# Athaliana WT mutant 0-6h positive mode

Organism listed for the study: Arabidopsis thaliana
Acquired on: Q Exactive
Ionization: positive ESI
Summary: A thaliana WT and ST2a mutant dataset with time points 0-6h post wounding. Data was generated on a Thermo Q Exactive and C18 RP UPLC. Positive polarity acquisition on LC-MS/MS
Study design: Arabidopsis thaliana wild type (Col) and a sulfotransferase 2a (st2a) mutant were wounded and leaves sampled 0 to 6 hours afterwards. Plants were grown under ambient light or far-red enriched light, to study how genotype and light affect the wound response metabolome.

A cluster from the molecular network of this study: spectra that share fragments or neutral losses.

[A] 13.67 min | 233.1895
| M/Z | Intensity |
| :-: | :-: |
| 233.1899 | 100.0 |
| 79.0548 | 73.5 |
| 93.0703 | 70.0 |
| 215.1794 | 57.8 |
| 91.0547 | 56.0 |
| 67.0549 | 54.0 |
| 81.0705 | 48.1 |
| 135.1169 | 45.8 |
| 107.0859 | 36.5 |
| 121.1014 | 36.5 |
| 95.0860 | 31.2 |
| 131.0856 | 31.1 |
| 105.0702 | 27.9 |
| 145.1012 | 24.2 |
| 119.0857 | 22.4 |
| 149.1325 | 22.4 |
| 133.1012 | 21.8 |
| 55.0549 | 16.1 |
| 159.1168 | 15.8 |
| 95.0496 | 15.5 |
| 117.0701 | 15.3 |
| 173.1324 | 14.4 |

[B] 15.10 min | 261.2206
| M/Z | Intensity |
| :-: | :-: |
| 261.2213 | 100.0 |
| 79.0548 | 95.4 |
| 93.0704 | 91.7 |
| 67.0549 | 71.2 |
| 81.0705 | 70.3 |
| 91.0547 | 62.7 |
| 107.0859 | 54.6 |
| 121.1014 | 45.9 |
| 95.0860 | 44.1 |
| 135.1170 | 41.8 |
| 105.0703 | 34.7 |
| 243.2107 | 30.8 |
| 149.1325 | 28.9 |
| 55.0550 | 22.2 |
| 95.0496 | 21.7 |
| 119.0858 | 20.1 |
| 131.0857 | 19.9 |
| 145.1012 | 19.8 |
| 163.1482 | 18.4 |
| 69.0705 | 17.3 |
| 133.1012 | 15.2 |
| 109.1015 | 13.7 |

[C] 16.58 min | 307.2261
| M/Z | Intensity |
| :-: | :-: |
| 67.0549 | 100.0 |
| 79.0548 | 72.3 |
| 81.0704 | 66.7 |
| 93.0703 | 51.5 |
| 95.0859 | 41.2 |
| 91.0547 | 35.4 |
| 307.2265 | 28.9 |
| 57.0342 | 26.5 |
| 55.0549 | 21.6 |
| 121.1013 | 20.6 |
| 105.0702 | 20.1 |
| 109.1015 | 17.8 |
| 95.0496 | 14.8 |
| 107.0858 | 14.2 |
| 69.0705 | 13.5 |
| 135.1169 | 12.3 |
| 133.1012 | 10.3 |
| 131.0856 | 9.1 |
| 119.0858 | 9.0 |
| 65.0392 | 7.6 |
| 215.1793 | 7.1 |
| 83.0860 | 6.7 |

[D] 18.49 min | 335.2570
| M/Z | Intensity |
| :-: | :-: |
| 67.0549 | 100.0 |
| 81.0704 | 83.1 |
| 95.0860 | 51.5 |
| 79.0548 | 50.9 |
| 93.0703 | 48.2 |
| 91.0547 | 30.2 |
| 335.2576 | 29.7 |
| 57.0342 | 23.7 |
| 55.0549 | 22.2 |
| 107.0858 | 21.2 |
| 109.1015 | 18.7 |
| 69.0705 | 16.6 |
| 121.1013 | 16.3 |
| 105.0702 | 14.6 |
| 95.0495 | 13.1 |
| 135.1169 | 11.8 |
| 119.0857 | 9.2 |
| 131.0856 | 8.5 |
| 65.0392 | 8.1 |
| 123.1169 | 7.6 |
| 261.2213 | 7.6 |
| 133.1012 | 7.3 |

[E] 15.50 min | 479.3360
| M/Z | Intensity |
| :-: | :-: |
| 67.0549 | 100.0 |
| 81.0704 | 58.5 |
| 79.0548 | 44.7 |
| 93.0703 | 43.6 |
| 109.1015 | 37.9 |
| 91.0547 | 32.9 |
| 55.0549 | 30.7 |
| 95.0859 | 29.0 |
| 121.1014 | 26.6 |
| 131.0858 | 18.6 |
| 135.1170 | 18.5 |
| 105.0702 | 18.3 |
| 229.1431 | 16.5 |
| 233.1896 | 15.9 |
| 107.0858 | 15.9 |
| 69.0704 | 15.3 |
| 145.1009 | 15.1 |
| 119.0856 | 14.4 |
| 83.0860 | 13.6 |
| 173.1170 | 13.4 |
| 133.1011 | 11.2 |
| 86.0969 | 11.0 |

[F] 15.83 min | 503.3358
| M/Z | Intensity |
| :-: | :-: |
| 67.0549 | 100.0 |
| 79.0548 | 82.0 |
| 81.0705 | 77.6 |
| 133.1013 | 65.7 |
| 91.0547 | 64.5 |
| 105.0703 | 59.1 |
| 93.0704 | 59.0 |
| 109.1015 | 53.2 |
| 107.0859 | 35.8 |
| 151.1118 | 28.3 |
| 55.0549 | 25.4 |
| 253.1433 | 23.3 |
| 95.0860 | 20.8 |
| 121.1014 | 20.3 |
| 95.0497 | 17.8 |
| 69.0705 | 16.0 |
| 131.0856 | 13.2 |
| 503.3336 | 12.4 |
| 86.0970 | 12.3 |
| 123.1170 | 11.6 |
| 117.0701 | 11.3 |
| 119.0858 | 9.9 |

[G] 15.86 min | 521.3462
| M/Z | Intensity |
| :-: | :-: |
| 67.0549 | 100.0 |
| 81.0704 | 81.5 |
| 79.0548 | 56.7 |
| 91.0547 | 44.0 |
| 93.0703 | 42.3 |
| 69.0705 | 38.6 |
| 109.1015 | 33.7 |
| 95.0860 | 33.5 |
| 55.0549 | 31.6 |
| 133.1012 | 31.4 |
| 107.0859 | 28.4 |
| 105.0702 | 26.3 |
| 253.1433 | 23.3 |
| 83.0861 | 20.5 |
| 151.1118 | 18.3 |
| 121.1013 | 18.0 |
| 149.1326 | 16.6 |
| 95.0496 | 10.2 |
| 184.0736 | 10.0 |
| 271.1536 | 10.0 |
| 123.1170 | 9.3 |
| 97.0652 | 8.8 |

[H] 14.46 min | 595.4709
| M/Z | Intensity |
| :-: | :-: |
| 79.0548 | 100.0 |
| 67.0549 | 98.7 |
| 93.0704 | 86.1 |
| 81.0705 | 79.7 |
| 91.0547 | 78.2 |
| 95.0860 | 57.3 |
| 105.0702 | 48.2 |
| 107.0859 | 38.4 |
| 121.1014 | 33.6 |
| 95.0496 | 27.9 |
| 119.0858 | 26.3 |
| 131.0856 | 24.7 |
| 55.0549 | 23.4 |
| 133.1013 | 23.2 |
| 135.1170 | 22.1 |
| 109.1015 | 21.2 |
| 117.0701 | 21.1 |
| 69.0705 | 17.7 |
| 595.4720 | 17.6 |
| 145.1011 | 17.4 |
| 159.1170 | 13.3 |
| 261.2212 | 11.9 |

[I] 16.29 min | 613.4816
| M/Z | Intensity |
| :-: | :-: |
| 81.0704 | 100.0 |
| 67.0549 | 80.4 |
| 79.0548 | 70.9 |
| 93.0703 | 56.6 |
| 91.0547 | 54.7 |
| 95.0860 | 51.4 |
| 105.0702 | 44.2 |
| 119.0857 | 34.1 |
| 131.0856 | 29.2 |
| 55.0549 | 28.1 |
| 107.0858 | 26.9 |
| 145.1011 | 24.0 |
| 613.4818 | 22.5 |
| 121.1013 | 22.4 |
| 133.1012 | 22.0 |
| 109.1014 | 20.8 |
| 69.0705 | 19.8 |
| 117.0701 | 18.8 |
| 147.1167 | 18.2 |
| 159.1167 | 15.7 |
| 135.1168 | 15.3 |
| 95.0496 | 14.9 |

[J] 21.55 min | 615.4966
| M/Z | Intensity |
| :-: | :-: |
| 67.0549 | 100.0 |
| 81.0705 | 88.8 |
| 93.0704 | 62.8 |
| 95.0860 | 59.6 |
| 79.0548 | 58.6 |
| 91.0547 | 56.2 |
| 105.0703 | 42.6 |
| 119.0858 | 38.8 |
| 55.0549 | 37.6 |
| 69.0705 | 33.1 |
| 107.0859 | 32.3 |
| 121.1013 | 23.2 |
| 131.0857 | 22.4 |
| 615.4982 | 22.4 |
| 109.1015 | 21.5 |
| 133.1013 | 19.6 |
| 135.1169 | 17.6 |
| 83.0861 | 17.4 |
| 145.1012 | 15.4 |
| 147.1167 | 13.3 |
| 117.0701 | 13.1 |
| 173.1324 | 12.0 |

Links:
J - I: 2.0151 (+H2)
I - H: 18.0106 (+H2O)
H - D: 260.2140 (+C18H28O)
D - C: 28.0309 (+C2H4)
D - B: 74.0364 (+C3H6O2)
E - D: 144.0790 (+C7H12O3)
G - D: 186.0892 (+C9H14O4)
F - C: 196.1096 (+C11H16O3)
B - A: 28.0311 (+C2H4)

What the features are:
J: Likely formula C39H66O5 ([M+H]+, ion C39H67O5+). Class: Glycerolipids.
I: Likely formula C39H64O5 ([M+H]+, ion C39H65O5+). Class: Glycerolipids.
H: The ion is C39H63O4+. Class: Glycerolipids.
D: The ion is C21H35O3+.
C: The ion is C19H31O3+.
B: The ion is C18H29O+.
E: Fragment formulas: 93.0703 C7H9+, 81.0704 C6H9+, 79.0548 C6H7+, 67.0549 C5H7+. Formula only (level 4): ion C28H47O6+; adduct uncertain.
G: The ion is C30H49O7+.
F: Level 4: C30H47O6+.
A: The ion is C16H25O+.
